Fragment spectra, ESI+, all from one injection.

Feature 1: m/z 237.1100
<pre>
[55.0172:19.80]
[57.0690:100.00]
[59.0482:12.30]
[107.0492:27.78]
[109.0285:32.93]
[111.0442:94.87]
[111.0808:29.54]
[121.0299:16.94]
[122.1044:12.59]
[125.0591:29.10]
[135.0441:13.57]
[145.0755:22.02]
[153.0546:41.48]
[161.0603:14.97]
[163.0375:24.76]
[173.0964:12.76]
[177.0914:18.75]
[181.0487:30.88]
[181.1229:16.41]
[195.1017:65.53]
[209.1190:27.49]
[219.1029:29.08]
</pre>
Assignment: Likely formula C13H16O4 ([M+H]+, ion C13H17O4+). Eluted at 423 s.
Peak formulas, by exact mass: 55.0172: C3H3O+ | 57.0690: C4H9+ | 59.0482: C3H7O+ | 107.0492: C7H7O+ | 109.0285: C6H5O2+ | 111.0442: C6H7O2+ | 111.0808: C7H11O+ | 125.0591: C7H9O2+ | 135.0441: C8H7O2+ | 153.0546: C8H9O3+ | 161.0603: C10H9O2+ | 173.0964: C12H13O+ | 177.0914: C11H13O2+ | 181.0487: C9H9O4+ | 181.1229: C11H17O2+ | 195.1017: C11H15O3+

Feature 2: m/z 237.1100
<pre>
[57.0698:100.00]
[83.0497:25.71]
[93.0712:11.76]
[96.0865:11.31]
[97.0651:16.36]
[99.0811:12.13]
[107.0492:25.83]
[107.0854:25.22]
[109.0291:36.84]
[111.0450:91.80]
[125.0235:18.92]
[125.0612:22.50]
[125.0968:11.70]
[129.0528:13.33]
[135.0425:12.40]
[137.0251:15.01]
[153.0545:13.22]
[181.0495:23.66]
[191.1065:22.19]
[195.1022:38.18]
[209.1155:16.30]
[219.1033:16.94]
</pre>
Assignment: The ion is C13H17O4+. Eluted at 431 s.
Chance of each structure for C13H16O4 [M+H]+: O=C1CCCC(=O)C1CC1C(=O)CCCC1=O (14%) | COc1cc2c(cc1OC)C(=O)CC(C)(C)O2 (5%) | none of these (81%)
Peak formulas, by exact mass: 57.0698: C4H9+ | 83.0497: C5H7O+ | 97.0651: C6H9O+ | 99.0811: C6H11O+ | 107.0492: C7H7O+ | 107.0854: C8H11+ | 109.0291: C6H5O2+ | 111.0450: C6H7O2+ | 125.0235: C6H5O3+ | 125.0968: C8H13O+ | 153.0545: C8H9O3+ | 181.0495: C9H9O4+ | 191.1065: C12H15O2+ | 195.1022: C11H15O3+

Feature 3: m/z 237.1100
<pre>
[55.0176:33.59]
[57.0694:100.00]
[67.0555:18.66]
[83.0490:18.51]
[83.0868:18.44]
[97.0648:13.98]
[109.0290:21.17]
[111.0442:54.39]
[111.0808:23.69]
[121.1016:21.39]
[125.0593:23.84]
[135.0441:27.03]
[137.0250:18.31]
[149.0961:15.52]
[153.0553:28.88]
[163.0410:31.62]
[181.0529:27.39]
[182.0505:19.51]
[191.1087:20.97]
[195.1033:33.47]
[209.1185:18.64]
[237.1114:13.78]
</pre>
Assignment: The ion is C13H17O4+. Eluted at 433 s.
Peak formulas, by exact mass: 55.0176: C3H3O+ | 57.0694: C4H9+ | 83.0490: C5H7O+ | 97.0648: C6H9O+ | 109.0290: C6H5O2+ | 111.0442: C6H7O2+ | 111.0808: C7H11O+ | 121.1016: C9H13+ | 125.0593: C7H9O2+ | 135.0441: C8H7O2+ | 149.0961: C10H13O+ | 153.0553: C8H9O3+ | 209.1185: C12H17O3+ | 237.1114: C13H17O4+ precursor

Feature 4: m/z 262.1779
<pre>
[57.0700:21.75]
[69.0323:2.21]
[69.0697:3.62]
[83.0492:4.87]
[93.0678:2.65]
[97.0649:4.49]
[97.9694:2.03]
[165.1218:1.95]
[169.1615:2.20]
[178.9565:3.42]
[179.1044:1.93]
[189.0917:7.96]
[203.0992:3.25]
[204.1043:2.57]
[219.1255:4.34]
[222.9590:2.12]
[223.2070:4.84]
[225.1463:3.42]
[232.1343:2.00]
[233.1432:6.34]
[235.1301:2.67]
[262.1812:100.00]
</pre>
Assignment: The ion is C16H24NO2+. Eluted at 444 s.
Peak formulas, by exact mass: 57.0700: C4H9+ | 69.0697: C5H9+ | 83.0492: C5H7O+ | 97.0649: C6H9O+ | 189.0917: C12H13O2+ | 219.1255: C13H17NO2+• | 232.1343: C14H18NO2+ | 262.1812: C16H24NO2+ precursor

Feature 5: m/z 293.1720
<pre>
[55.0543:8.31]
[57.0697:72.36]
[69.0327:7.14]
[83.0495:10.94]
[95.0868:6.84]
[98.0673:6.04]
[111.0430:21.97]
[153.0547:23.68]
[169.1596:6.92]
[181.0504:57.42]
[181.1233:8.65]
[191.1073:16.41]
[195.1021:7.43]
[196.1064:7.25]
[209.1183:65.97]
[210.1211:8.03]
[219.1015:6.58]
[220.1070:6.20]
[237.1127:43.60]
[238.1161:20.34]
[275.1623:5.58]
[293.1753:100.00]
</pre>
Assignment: Ion C17H25O4+; neutral C17H24O4, RDBE 6; structure open. Eluted at 445 s.
Peak formulas, by exact mass: 55.0543: C4H7+ | 57.0697: C4H9+ | 69.0327: C4H5O+ | 83.0495: C5H7O+ | 153.0547: C8H9O3+ | 169.1596: C11H21O+ | 181.0504: C9H9O4+ | 181.1233: C11H17O2+ | 191.1073: C12H15O2+ | 195.1021: C11H15O3+ | 209.1183: C12H17O3+ | 219.1015: C13H15O3+ | 237.1127: C13H17O4+ | 293.1753: C17H25O4+ precursor

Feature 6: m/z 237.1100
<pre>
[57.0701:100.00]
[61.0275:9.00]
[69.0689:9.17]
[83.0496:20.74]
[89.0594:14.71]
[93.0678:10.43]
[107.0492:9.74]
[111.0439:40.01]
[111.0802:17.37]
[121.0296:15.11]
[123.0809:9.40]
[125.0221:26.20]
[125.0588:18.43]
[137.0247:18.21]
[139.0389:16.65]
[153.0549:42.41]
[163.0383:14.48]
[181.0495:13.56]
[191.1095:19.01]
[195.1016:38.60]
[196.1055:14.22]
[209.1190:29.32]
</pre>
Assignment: Likely formula C13H16O4 ([M+H]+, ion C13H17O4+). Eluted at 451 s.
Peak formulas, by exact mass: 57.0701: C4H9+ | 61.0275: C2H5O2+ | 83.0496: C5H7O+ | 89.0594: C4H9O2+ | 107.0492: C7H7O+ | 111.0439: C6H7O2+ | 111.0802: C7H11O+ | 123.0809: C8H11O+ | 125.0588: C7H9O2+ | 139.0389: C7H7O3+ | 153.0549: C8H9O3+ | 163.0383: C9H7O3+ | 181.0495: C9H9O4+ | 195.1016: C11H15O3+

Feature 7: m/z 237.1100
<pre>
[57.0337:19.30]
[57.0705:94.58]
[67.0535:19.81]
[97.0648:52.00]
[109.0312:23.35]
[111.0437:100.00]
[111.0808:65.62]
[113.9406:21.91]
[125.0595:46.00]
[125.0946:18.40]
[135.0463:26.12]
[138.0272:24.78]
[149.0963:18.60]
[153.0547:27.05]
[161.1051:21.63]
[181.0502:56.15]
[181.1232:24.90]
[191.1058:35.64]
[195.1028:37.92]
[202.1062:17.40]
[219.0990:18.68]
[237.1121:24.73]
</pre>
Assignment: The ion is C13H17O4+. Eluted at 454 s.
Peak formulas, by exact mass: 57.0337: C3H5O+ | 57.0705: C4H9+ | 67.0535: C5H7+ | 97.0648: C6H9O+ | 111.0437: C6H7O2+ | 111.0808: C7H11O+ | 125.0595: C7H9O2+ | 149.0963: C10H13O+ | 153.0547: C8H9O3+ | 181.0502: C9H9O4+ | 181.1232: C11H17O2+ | 191.1058: C12H15O2+ | 237.1121: C13H17O4+ precursor

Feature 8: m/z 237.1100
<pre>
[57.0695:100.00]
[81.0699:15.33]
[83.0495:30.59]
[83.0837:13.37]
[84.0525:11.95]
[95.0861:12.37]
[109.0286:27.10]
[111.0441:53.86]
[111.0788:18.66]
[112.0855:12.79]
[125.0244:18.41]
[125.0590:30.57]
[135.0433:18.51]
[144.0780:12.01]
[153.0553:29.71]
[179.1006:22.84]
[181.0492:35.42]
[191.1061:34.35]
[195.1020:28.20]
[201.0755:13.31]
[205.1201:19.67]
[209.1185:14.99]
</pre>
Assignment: The ion is C13H17O4+. Eluted at 459 s.
Chance of each structure for C13H16O4 [M+H]+: COc1cc2c(cc1OC)C(=O)CC(C)(C)O2 (14%) | none of these (86%)
Peak formulas, by exact mass: 57.0695: C4H9+ | 81.0699: C6H9+ | 83.0495: C5H7O+ | 95.0861: C7H11+ | 109.0286: C6H5O2+ | 111.0441: C6H7O2+ | 125.0244: C6H5O3+ | 125.0590: C7H9O2+ | 135.0433: C8H7O2+ | 153.0553: C8H9O3+ | 181.0492: C9H9O4+ | 191.1061: C12H15O2+ | 195.1020: C11H15O3+

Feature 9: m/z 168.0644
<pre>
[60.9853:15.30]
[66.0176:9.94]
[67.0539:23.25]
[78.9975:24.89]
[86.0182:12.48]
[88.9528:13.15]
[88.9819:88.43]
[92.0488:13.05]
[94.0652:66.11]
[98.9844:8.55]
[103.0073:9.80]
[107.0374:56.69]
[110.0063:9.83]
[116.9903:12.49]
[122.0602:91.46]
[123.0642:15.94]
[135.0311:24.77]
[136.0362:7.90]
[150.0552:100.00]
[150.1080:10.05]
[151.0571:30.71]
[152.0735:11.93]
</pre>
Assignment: Likely formula C8H9NO3 ([M+H]+, ion C8H10NO3+). Likely class: Benzene and substituted derivatives. Eluted at 479 s.
Chance of each structure for C8H9NO3 [M+H]+: 2-Amino-3-methoxybenzoic acid, COc1cccc(C(=O)O)c1N (23%) | none of these (77%)
Peak formulas, by exact mass: 67.0539: C5H7+ | 92.0488: C6H6N+ | 94.0652: C6H8N+ | 107.0374: C6H5NO+• | 122.0602: C7H8NO+ | 135.0311: C7H5NO2+• | 150.0552: C8H8NO2+

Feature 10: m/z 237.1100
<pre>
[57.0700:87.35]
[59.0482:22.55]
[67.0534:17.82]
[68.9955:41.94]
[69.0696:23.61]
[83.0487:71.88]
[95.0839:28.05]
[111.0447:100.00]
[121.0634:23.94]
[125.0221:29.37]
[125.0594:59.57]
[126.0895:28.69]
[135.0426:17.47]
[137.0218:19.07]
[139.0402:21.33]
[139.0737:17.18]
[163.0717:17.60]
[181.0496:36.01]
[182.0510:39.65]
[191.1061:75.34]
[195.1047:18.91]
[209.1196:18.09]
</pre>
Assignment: The ion is C13H17O4+. Eluted at 479 s.
Chance of each structure for C13H16O4 [M+H]+: Ethyl vanillin isobutyrate, CCOc1cc(C=O)ccc1OC(=O)C(C)C (11%) | CC1(C)CC(=O)C2=C(C1)OC1(C)OC(=O)CC21 (7%) | COc1cc2c(cc1OC)C(=O)CC(C)(C)O2 (7%) | none of these (75%)
Peak formulas, by exact mass: 57.0700: C4H9+ | 59.0482: C3H7O+ | 67.0534: C5H7+ | 69.0696: C5H9+ | 83.0487: C5H7O+ | 111.0447: C6H7O2+ | 125.0594: C7H9O2+ | 181.0496: C9H9O4+ | 191.1061: C12H15O2+

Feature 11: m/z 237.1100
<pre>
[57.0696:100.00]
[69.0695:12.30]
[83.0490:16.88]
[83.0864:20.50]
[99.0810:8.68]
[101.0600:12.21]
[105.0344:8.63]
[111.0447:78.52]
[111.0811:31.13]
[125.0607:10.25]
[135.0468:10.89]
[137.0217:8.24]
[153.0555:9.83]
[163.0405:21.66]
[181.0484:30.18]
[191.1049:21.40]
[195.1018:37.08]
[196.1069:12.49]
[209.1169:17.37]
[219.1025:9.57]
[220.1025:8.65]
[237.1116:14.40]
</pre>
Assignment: The ion is C13H17O4+. Eluted at 482 s.
Peak formulas, by exact mass: 57.0696: C4H9+ | 69.0695: C5H9+ | 83.0490: C5H7O+ | 83.0864: C6H11+ | 99.0810: C6H11O+ | 101.0600: C5H9O2+ | 105.0344: C7H5O+ | 111.0447: C6H7O2+ | 111.0811: C7H11O+ | 125.0607: C7H9O2+ | 153.0555: C8H9O3+ | 195.1018: C11H15O3+ | 209.1169: C12H17O3+ | 219.1025: C13H15O3+ | 237.1116: C13H17O4+ precursor

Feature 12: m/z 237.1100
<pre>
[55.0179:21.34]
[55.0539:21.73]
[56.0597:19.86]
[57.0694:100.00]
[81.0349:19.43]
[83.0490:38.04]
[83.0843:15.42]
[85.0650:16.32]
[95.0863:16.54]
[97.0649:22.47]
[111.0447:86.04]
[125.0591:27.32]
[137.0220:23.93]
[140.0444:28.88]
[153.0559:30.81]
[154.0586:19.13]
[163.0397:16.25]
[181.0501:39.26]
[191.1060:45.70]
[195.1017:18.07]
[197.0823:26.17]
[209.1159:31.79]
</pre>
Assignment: The ion is C13H17O4+. Eluted at 484 s.
Chance of each structure for C13H16O4 [M+H]+: COc1cc2c(cc1OC)C(=O)CC(C)(C)O2 (14%) | none of these (86%)
Peak formulas, by exact mass: 55.0179: C3H3O+ | 55.0539: C4H7+ | 57.0694: C4H9+ | 83.0490: C5H7O+ | 85.0650: C5H9O+ | 95.0863: C7H11+ | 97.0649: C6H9O+ | 111.0447: C6H7O2+ | 125.0591: C7H9O2+ | 163.0397: C9H7O3+ | 181.0501: C9H9O4+ | 191.1060: C12H15O2+ | 195.1017: C11H15O3+

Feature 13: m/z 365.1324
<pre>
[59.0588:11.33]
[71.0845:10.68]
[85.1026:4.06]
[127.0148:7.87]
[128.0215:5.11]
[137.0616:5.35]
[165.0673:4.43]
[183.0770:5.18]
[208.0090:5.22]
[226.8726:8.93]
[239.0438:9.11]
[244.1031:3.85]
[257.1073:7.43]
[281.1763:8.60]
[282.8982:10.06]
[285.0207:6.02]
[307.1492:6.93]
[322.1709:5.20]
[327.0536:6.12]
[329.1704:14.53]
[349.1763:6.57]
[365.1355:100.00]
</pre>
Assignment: No confident match or formula. Eluted at 486 s.

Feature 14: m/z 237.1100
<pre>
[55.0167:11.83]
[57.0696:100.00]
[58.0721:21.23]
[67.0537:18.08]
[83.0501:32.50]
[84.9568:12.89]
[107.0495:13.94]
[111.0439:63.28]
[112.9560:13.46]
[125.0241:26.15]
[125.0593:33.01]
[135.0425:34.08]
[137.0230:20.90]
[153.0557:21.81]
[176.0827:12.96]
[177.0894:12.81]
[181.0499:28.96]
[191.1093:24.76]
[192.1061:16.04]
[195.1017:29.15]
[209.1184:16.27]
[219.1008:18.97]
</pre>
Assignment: The ion is C13H17O4+. Eluted at 486 s.
Chance of each structure for C13H16O4 [M+H]+: COc1cc2c(cc1OC)C(=O)CC(C)(C)O2 (14%) | none of these (86%)
Peak formulas, by exact mass: 57.0696: C4H9+ | 67.0537: C5H7+ | 83.0501: C5H7O+ | 107.0495: C7H7O+ | 111.0439: C6H7O2+ | 125.0241: C6H5O3+ | 125.0593: C7H9O2+ | 137.0230: C7H5O3+ | 176.0827: C11H12O2+• | 181.0499: C9H9O4+ | 195.1017: C11H15O3+ | 209.1184: C12H17O3+ | 219.1008: C13H15O3+

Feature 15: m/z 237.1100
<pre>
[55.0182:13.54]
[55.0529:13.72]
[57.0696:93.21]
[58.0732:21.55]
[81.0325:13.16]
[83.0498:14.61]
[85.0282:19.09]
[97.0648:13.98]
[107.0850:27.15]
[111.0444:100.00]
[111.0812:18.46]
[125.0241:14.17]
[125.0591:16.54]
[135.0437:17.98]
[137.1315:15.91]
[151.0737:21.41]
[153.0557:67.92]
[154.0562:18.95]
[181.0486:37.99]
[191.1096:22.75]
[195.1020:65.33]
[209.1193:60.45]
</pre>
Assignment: The ion is C13H17O4+. Eluted at 489 s.
Peak formulas, by exact mass: 55.0182: C3H3O+ | 57.0696: C4H9+ | 83.0498: C5H7O+ | 85.0282: C4H5O2+ | 97.0648: C6H9O+ | 107.0850: C8H11+ | 111.0444: C6H7O2+ | 111.0812: C7H11O+ | 125.0241: C6H5O3+ | 125.0591: C7H9O2+ | 135.0437: C8H7O2+ | 153.0557: C8H9O3+ | 195.1020: C11H15O3+

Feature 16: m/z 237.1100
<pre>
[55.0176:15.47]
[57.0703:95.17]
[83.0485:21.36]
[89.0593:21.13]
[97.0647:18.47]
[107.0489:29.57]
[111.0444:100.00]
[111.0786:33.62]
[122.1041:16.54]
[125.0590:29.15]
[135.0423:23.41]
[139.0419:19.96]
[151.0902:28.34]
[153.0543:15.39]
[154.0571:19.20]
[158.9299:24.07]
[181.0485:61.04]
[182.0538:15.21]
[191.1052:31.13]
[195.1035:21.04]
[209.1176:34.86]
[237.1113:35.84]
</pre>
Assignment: The ion is C13H17O4+. Eluted at 510 s.
Peak formulas, by exact mass: 55.0176: C3H3O+ | 57.0703: C4H9+ | 83.0485: C5H7O+ | 89.0593: C4H9O2+ | 97.0647: C6H9O+ | 107.0489: C7H7O+ | 111.0444: C6H7O2+ | 125.0590: C7H9O2+ | 153.0543: C8H9O3+ | 209.1176: C12H17O3+ | 237.1113: C13H17O4+ precursor

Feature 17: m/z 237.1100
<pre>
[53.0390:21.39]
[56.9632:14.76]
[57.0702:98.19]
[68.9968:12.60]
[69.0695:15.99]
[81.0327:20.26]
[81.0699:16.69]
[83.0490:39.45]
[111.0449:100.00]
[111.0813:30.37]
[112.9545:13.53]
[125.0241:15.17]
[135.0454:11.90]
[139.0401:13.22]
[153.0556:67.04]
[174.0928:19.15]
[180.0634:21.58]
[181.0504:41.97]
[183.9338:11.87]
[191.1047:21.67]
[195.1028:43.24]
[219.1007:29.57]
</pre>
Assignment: The ion is C13H17O4+. Eluted at 515 s.
Chance of each structure for C13H16O4 [M+H]+: COc1cc2c(cc1OC)C(=O)CC(C)(C)O2 (15%) | none of these (85%)
Peak formulas, by exact mass: 53.0390: C4H5+ | 57.0702: C4H9+ | 68.9968: C3HO2+ | 69.0695: C5H9+ | 81.0327: C5H5O+ | 81.0699: C6H9+ | 83.0490: C5H7O+ | 111.0449: C6H7O2+ | 111.0813: C7H11O+ | 125.0241: C6H5O3+ | 153.0556: C8H9O3+ | 181.0504: C9H9O4+ | 219.1007: C13H15O3+

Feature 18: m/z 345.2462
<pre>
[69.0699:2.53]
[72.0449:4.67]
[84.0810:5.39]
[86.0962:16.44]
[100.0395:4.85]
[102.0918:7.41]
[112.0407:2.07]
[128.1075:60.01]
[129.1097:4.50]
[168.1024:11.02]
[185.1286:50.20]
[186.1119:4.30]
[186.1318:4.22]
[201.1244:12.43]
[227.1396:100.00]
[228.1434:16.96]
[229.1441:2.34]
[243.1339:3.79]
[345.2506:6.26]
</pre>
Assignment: Likely formula C16H32N4O4 ([M+H]+, ion C16H33N4O4+). Eluted at 517 s.
Chance of each structure for C16H32N4O4 [M+H]+: CC(=O)NCCCCCNC(=O)CCC(=O)N(O)CCCCCN (in silico) (19%) | none of these (81%)
Peak formulas, by exact mass: 72.0449: C3H6NO+ | 84.0810: C5H10N+ | 86.0962: C5H12N+ | 100.0395: C4H6NO2+ | 102.0918: C5H12NO+ | 128.1075: C7H14NO+ | 168.1024: C9H14NO2+ | 185.1286: C9H17N2O2+ | 186.1119: C9H16NO3+ | 201.1244: C9H17N2O3+ | 227.1396: C11H19N2O3+ | 345.2506: C16H33N4O4+ precursor

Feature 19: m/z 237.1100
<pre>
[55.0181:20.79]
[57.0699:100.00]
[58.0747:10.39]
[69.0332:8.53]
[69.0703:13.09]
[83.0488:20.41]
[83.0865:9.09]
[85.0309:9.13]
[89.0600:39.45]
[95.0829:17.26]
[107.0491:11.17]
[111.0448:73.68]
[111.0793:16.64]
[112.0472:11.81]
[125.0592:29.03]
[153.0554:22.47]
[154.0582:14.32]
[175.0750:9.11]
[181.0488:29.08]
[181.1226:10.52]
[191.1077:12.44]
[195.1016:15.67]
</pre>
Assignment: Likely formula C13H16O4 ([M+H]+, ion C13H17O4+). Eluted at 548 s.
Peak formulas, by exact mass: 55.0181: C3H3O+ | 57.0699: C4H9+ | 69.0332: C4H5O+ | 69.0703: C5H9+ | 83.0488: C5H7O+ | 83.0865: C6H11+ | 89.0600: C4H9O2+ | 107.0491: C7H7O+ | 111.0448: C6H7O2+ | 125.0592: C7H9O2+ | 153.0554: C8H9O3+ | 175.0750: C11H11O2+ | 181.0488: C9H9O4+ | 181.1226: C11H17O2+ | 191.1077: C12H15O2+ | 195.1016: C11H15O3+

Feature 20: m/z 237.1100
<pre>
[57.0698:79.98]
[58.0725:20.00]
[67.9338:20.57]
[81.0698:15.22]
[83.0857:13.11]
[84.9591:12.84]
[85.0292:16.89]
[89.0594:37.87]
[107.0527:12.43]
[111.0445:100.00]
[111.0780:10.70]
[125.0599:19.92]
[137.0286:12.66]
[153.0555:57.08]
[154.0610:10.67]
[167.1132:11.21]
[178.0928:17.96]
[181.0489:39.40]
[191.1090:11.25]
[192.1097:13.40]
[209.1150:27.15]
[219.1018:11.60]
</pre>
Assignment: The ion is C13H17O4+. Eluted at 551 s.
Chance of each structure for C13H16O4 [M+H]+: COc1cc2c(cc1OC)C(=O)CC(C)(C)O2 (12%) | (4-formyl-2-methoxyphenyl) 2-methylbutanoate, CCC(C)C(=O)Oc1ccc(C=O)cc1OC (3%) | none of these (85%)
Peak formulas, by exact mass: 57.0698: C4H9+ | 81.0698: C6H9+ | 83.0857: C6H11+ | 85.0292: C4H5O2+ | 89.0594: C4H9O2+ | 111.0445: C6H7O2+ | 125.0599: C7H9O2+ | 153.0555: C8H9O3+ | 181.0489: C9H9O4+ | 219.1018: C13H15O3+

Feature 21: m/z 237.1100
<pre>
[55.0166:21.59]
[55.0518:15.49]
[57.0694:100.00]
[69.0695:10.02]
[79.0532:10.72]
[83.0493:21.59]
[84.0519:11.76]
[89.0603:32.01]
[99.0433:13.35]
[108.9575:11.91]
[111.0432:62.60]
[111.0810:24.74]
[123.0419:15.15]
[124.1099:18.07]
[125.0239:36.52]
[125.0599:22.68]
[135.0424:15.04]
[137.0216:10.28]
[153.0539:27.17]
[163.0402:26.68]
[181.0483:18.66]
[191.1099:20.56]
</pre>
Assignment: The ion is C13H17O4+. Eluted at 553 s.
Peak formulas, by exact mass: 57.0694: C4H9+ | 69.0695: C5H9+ | 83.0493: C5H7O+ | 89.0603: C4H9O2+ | 99.0433: C5H7O2+ | 111.0432: C6H7O2+ | 111.0810: C7H11O+ | 125.0239: C6H5O3+ | 125.0599: C7H9O2+ | 153.0539: C8H9O3+

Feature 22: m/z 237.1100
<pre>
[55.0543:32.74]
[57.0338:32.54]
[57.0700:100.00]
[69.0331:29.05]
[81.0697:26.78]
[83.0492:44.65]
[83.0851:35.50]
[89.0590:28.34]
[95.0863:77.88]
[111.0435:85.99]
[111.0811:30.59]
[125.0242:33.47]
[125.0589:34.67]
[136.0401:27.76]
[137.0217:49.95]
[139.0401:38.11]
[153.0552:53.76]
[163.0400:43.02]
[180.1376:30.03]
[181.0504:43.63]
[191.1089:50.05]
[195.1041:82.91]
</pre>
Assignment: The ion is C13H17O4+. Eluted at 556 s.
Chance of each structure for C13H16O4 [M+H]+: COc1cc2c(cc1OC)C(=O)CC(C)(C)O2 (20%) | none of these (80%)
Peak formulas, by exact mass: 55.0543: C4H7+ | 57.0338: C3H5O+ | 57.0700: C4H9+ | 69.0331: C4H5O+ | 81.0697: C6H9+ | 83.0492: C5H7O+ | 83.0851: C6H11+ | 89.0590: C4H9O2+ | 95.0863: C7H11+ | 111.0435: C6H7O2+ | 111.0811: C7H11O+ | 125.0242: C6H5O3+ | 125.0589: C7H9O2+ | 153.0552: C8H9O3+ | 163.0400: C9H7O3+ | 181.0504: C9H9O4+

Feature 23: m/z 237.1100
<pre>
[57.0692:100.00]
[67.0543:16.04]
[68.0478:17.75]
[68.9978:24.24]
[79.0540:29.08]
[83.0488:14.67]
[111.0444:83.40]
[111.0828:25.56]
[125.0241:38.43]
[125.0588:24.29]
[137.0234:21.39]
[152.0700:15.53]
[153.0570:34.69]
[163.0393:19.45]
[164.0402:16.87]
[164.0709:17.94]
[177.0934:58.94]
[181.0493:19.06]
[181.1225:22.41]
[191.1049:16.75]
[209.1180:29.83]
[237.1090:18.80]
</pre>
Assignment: The ion is C13H17O4+. Eluted at 584 s.
Chance of each structure for C13H16O4 [M+H]+: COc1cc2c(cc1OC)C(=O)CC(C)(C)O2 (14%) | none of these (86%)
Peak formulas, by exact mass: 57.0692: C4H9+ | 67.0543: C5H7+ | 68.9978: C3HO2+ | 79.0540: C6H7+ | 83.0488: C5H7O+ | 111.0444: C6H7O2+ | 125.0241: C6H5O3+ | 125.0588: C7H9O2+ | 137.0234: C7H5O3+ | 163.0393: C9H7O3+ | 181.0493: C9H9O4+ | 181.1225: C11H17O2+ | 209.1180: C12H17O3+

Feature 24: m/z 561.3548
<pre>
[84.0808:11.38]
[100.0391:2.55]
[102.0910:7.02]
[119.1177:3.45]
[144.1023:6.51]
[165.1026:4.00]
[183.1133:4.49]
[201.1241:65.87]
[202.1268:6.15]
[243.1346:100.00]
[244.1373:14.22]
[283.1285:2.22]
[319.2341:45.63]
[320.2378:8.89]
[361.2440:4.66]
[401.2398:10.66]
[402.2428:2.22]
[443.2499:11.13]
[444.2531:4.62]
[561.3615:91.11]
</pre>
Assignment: The ion is C25H49N6O8+. Likely class: Fatty Acyls. Eluted at 604 s.
Peak formulas, by exact mass: 84.0808: C5H10N+ | 102.0910: C5H12NO+ | 144.1023: C7H14NO2+ | 183.1133: C9H15N2O2+ | 201.1241: C9H17N2O3+ | 319.2341: C14H31N4O4+ | 361.2440: C16H33N4O5+ | 401.2398: C18H33N4O6+ | 443.2499: C20H35N4O7+ | 561.3615: C25H49N6O8+ precursor

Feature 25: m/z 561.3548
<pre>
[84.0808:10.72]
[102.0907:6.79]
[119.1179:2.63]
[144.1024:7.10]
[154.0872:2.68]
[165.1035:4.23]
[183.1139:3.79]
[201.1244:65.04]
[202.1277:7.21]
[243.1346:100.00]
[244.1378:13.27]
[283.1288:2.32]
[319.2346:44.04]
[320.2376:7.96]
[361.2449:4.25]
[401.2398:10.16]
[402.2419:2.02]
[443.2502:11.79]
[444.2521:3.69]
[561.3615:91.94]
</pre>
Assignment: The ion is C25H49N6O8+. Likely class: Fatty Acyls. Eluted at 606 s.
Peak formulas, by exact mass: 84.0808: C5H10N+ | 102.0907: C5H12NO+ | 144.1024: C7H14NO2+ | 201.1244: C9H17N2O3+ | 319.2346: C14H31N4O4+ | 361.2449: C16H33N4O5+ | 401.2398: C18H33N4O6+ | 443.2502: C20H35N4O7+ | 561.3615: C25H49N6O8+ precursor

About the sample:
Organism or sample type: Streptomyces sp.
Medium: GYM
Extract: XAD resin adsorption
Strain: CBMAI 2043
Material: culture broth
Project: Endophytic Streptomyces sp. CBMAI 2043
